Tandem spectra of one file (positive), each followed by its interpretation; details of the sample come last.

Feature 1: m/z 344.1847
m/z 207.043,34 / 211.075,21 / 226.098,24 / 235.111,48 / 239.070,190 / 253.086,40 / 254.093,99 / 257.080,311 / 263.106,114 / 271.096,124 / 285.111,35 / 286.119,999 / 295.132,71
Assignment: Composition C20H26NO4+; not identified further. Estimated probability 0.99. Eluted at 5.0 min.

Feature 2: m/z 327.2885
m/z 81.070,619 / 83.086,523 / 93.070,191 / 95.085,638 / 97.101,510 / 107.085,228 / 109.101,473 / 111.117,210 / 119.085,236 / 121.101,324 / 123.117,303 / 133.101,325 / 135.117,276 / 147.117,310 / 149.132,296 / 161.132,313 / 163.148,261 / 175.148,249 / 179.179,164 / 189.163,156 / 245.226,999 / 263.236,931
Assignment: Composition C20H39O3+; not identified further. Class: Fatty Acyls. Estimated probability 1.00. Eluted at 5.4 min.

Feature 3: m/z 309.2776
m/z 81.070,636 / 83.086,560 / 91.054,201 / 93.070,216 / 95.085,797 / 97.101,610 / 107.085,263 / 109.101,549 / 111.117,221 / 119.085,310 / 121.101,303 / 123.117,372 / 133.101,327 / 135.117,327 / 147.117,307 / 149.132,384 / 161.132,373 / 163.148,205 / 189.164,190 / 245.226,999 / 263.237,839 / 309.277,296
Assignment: FA 18:2 ethyl ester, C20H36O2, [M+H]+ (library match). Class: fatty acid ester. Eluted at 5.4 min.

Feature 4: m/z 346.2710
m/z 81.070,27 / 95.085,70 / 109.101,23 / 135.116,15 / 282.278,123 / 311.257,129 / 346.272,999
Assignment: Composition C20H37NNaO2+; not identified further. This ion alone may not settle the call. Estimated probability 0.97. Eluted at 5.7 min.

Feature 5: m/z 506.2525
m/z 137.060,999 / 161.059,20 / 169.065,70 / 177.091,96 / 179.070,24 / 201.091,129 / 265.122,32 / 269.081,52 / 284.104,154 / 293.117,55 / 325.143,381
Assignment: Ion C30H36NO6+, likely [M+NH4]+ of C30H32O6; structure open. Estimated probability 0.97. Eluted at 5.7 min.
Structure candidates for C30H32O6 [M+NH4]+, most likely first: C=CCc1ccc(OCC2c3cc(CC=C)cc(OC)c3OC2c2ccc(O)c(OC)c2)c(OC)c1 (0.15); other (0.85)

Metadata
Organism or sample type: Homo sapiens
Acquired on: Q Exactive
This injection: extract: methanol-water (1:1); material: tooth powder; clinical group: no disease reported; method: C18 reverse phase, ESI positive, Q Exactive
Project: phase2 1000 teeth
Keywords: Teeth, Stains
Accession: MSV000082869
